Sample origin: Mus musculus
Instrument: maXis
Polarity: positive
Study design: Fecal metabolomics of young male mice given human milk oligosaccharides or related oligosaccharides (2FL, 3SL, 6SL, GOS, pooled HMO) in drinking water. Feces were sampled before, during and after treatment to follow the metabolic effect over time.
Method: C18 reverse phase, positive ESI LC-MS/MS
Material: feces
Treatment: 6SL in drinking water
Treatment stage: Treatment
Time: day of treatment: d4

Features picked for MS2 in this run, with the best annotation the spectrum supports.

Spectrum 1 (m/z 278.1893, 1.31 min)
91.054 [28] = C7H7+ / 105.069 [31] = C8H9+ / 117.071 [18] = C9H9+
119.051 [22] / 120.080 [25] = C8H10N+ / 149.023 [19]
155.086 [33] = C12H11+ / 178.076 [28] / 179.085 [35] = C14H11+ (C6H13N lost)
191.085 [100] = C15H11+ (C5H13N lost) / 203.085 [26] / 204.092 [17]
205.104 [27] / 217.100 [24] / 218.108 [38]
219.109 [19] / 233.131 [44] = C18H17+ (C2H7N lost) / 234.953 [47]
Result: The ion is C20H24N+. Likely class: Dibenzocycloheptenes.

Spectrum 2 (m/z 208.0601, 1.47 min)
89.037 [5] = C7H5+ / 91.055 [6] = C7H7+ / 92.051 [8]
105.034 [9] = C7H5O+ / 107.050 [11] = C7H7O+ / 116.049 [37] = C8H6N+ (C2H4O4 lost)
132.043 [3] / 134.060 [34] = C8H8NO+ (C2H2O3 lost) / 135.063 [5]
138.968 [3] / 144.044 [61] = C9H6NO+ (CH2O2 + H2O lost) / 145.048 [11]
146.024 [4] / 148.040 [11] = C8H6NO2+ (C2H4O2 lost) / 156.975 [3]
162.054 [100] = C9H8NO2+ (CH2O2 lost) / 163.057 [14] / 174.983 [7]
Result: C10H10NO4+; most likely C10H9NO4 as [M+H]+. No structure assigned.
Structure candidates for C10H9NO4 [M+H]+, most likely first: 2-(7-hydroxy-2-oxo-1,3-dihydroindol-3-yl)acetic acid, O=C(O)CC1C(=O)Nc2c(O)cccc21, p=14%; 2-(6-hydroxy-2-oxo-1,3-dihydroindol-3-yl)acetic acid, O=C(O)CC1C(=O)Nc2cc(O)ccc21, p=5%; 2-(5-hydroxy-2-oxo-1,3-dihydroindol-3-yl)acetic acid, O=C(O)CC1C(=O)Nc2ccc(O)cc21 (in silico), p=3%; something else, p=78%

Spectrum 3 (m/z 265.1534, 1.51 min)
84.082 [6] / 93.071 [5] = C7H9+ / 103.055 [34] = C8H7+
105.031 [5] = C2H5N2O3+ / 105.044 [5] = C6H5N2+ / 107.048 [11] = C7H7O+
120.080 [100] = C8H10N+ / 121.085 [12] / 129.101 [5]
167.091 [5] / 177.022 [6] / 178.046 [5]
179.028 [8] / 180.057 [6] / 189.075 [5]
196.053 [7] / 206.043 [7] / 218.007 [7]
Result: C14H21N2O3+; most likely C14H20N2O3 as [M+H]+. No structure assigned. Likely class: Carboxylic acids and derivatives.

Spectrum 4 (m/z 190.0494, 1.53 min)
84.965 [10] / 87.916 [9] / 88.956 [9]
89.040 [17] = C7H5+ / 92.051 [19] = C6H6N+ (C4H2O3 lost) / 103.054 [9] = C8H7+ (C2HNO3 lost)
105.035 [9] / 105.062 [10] / 106.064 [14] = C7H8N+ (C3O3 lost)
107.048 [13] / 116.048 [72] = C8H6N+ (C2H2O3 lost) / 119.050 [9] = C8H7O+ (C2HNO2 lost)
134.059 [52] = C8H8NO+ (C2O2 lost) / 134.941 [20] / 144.043 [77]
146.056 [10] / 148.039 [19] = C8H6NO2+ (C2H2O lost) / 162.056 [100] = C9H8NO2+ (CO lost)
Result: The ion is C10H8NO3+.

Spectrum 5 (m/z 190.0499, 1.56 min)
78.047 [5] / 89.039 [31] = C7H5+ / 91.056 [5]
92.049 [5] = C6H6N+ (C4H2O3 lost) / 101.032 [5] / 107.049 [14] = C7H7O+ (C3HNO2 lost)
116.049 [100] = C8H6N+ (C2H2O3 lost) / 116.933 [5] / 117.052 [9]
133.051 [8] / 134.060 [25] = C8H8NO+ (C2O2 lost) / 134.940 [6]
143.074 [5] / 144.044 [73] = C9H6NO+ (CH2O2 lost) / 145.053 [13]
148.037 [12] / 161.068 [5] / 162.054 [62] = C9H8NO2+ (CO lost)
Result: The ion is C10H8NO3+.

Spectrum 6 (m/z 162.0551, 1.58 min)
89.040 [39] = C7H5+ (C2H3NO2 lost) / 92.051 [9] / 107.049 [21] = C7H7O+ (C2HNO lost)
115.042 [9] / 116.023 [9] / 116.049 [100] = C8H6N+ (CH2O2 lost)
117.057 [19] / 119.019 [16] / 128.024 [8]
133.052 [16] / 134.060 [38] = C8H8NO+ (CO lost) / 144.044 [48] = C9H6NO+ (H2O lost)
145.051 [16] / 146.059 [9] / 148.006 [20]
148.038 [12] / 160.039 [10] / 162.055 [22] = C9H8NO2+ precursor
Result: The ion is C9H8NO2+. Likely class: Quinolines and derivatives.

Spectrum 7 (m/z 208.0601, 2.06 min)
89.037 [6] / 92.051 [12] = C6H6N+ / 93.054 [4]
107.049 [4] / 116.048 [26] = C8H6N+ (C2H4O4 lost) / 128.050 [4] = C9H6N+ (CH4O4 lost)
134.060 [14] = C8H8NO+ (C2H2O3 lost) / 138.962 [7] / 144.044 [39] = C9H6NO+ (CH2O2 + H2O lost)
145.049 [5] / 148.038 [10] = C8H6NO2+ (C2H4O2 lost) / 149.042 [5]
156.973 [14] / 162.055 [100] = C9H8NO2+ (CH2O2 lost) / 163.059 [17]
164.056 [4] / 174.984 [9] / 184.967 [5]
Result: C10H10NO4+; most likely C10H9NO4 as [M+H]+. No structure assigned.
Structure candidates for C10H9NO4 [M+H]+, most likely first: 2-(7-hydroxy-2-oxo-1,3-dihydroindol-3-yl)acetic acid, O=C(O)CC1C(=O)Nc2c(O)cccc21, p=14%; 2-(6-hydroxy-2-oxo-1,3-dihydroindol-3-yl)acetic acid, O=C(O)CC1C(=O)Nc2cc(O)ccc21, p=5%; 2-(5-hydroxy-2-oxo-1,3-dihydroindol-3-yl)acetic acid, O=C(O)CC1C(=O)Nc2ccc(O)cc21 (in silico), p=3%; something else, p=78%

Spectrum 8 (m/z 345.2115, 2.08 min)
86.097 [25] = C5H12N+ / 98.026 [15] / 110.074 [15]
113.108 [15] = C6H13N2+ / 127.086 [35] = C6H11N2O+ / 129.100 [14]
132.104 [17] / 141.101 [100] = C7H13N2O+ / 152.070 [33] = C8H10NO2+
155.118 [53] = C8H15N2O+ / 162.058 [16] / 169.097 [22] = C8H13N2O2+
186.124 [62] = C8H16N3O2+ / 190.049 [14] / 200.141 [26]
201.124 [15] = C9H17N2O3+ / 300.009 [20] / 311.165 [16]
Result: C15H29N4O5+; most likely C15H28N4O5 as [M+H]+. No structure assigned.
